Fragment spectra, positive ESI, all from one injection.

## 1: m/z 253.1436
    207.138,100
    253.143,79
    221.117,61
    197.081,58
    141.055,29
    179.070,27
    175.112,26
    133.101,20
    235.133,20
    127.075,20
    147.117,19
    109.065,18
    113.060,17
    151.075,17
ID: Ion C14H21O4+, likely [M+H]+ of C14H20O4; structure open. Observed at 8.0 min.
Peaks: 253.143 C14H21O4+ precursor | 235.133 C14H19O3+ (H2O lost) | 221.117 C13H17O3+ (CH4O lost) | 207.138 C13H19O2+ (CH2O2 lost) | 197.081 C10H13O4+ (C4H8 lost) | 179.070 C10H11O3+ (C4H10O lost) | 175.112 C12H15O+ (C2H6O3 lost) | 151.075 C9H11O2+ | 147.117 C11H15+ | 141.055 C7H9O3+ | 127.075 C7H11O2+ | 113.060 C6H9O2+ | 109.065 C7H9O+

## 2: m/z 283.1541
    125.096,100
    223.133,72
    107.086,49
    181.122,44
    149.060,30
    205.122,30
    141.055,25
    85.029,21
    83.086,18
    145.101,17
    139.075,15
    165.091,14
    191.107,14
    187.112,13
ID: Ion formula C15H23O5+; adduct and structure open. Observed at 8.0 min.
Peaks: 223.133 C13H19O3+ (C2H4O2 lost) | 205.122 C13H17O2+ (C2H6O3 lost) | 191.107 C12H15O2+ (C3H8O3 lost) | 187.112 C13H15O+ (C2H8O4 lost) | 181.122 C11H17O2+ | 165.091 C10H13O2+ | 149.060 C9H9O2+ | 141.055 C7H9O3+ | 139.075 C8H11O2+ | 125.096 C8H13O+ | 107.086 C8H11+ | 85.029 C4H5O2+ | 83.086 C6H11+

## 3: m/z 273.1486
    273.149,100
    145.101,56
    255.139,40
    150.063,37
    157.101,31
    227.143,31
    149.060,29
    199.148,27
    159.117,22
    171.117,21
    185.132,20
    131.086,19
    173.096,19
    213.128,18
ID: Ion formula C17H21O3+; adduct and structure open. Observed at 8.0 min.
Peaks: 273.149 C17H21O3+ precursor | 255.139 C17H19O2+ (H2O lost) | 227.143 C16H19O+ (CH2O2 lost) | 213.128 C15H17O+ (C2H4O2 lost) | 199.148 C15H19+ (C2H2O3 lost) | 185.132 C14H17+ (C3H4O3 lost) | 173.096 C12H13O+ | 171.117 C13H15+ | 159.117 C12H15+ | 157.101 C12H13+ | 149.060 C9H9O2+ | 131.086 C10H11+

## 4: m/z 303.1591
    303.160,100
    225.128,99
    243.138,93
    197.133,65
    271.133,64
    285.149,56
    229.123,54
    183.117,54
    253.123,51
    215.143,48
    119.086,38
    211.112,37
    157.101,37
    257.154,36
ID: Ion formula C18H23O4+; adduct and structure open. Observed at 8.1 min.
Peaks: 303.160 C18H23O4+ precursor | 285.149 C18H21O3+ (H2O lost) | 271.133 C17H19O3+ (CH4O lost) | 257.154 C17H21O2+ (CH2O2 lost) | 253.123 C17H17O2+ (CH6O2 lost) | 243.138 C16H19O2+ (C2H4O2 lost) | 229.123 C15H17O2+ (C3H6O2 lost) | 225.128 C16H17O+ (C2H6O3 lost) | 215.143 C15H19O+ (C3H4O3 lost) | 211.112 C15H15O+ (C3H8O3 lost) | 197.133 C15H17+ | 183.117 C14H15+ | 157.101 C12H13+ | 119.086 C9H11+

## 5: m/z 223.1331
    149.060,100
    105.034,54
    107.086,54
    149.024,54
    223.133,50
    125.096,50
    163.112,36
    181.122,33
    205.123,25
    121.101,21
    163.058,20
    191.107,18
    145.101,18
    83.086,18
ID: Ion formula C13H19O3+; adduct and structure open. Possibly an in-source product of scan 2. Observed at 8.1 min.
Peaks: 223.133 C13H19O3+ precursor | 205.123 C13H17O2+ (H2O lost) | 191.107 C12H15O2+ (CH4O lost) | 181.122 C11H17O2+ (C2H2O lost) | 163.112 C11H15O+ (C2H4O2 lost) | 149.060 C9H9O2+ (C4H10O lost) | 125.096 C8H13O+ (C5H6O2 lost) | 121.101 C9H13+ | 107.086 C8H11+ | 105.034 C7H5O+ | 83.086 C6H11+

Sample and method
Source given for the study: environmental samples
Instrument: Q Exactive
Study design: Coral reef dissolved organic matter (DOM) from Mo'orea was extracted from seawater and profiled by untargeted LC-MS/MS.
Setting: coral reef, Mo'orea
Material: seawater DOM (PPL extract)
Method: Q Exactive LC-MS/MS, PPL extract
Study: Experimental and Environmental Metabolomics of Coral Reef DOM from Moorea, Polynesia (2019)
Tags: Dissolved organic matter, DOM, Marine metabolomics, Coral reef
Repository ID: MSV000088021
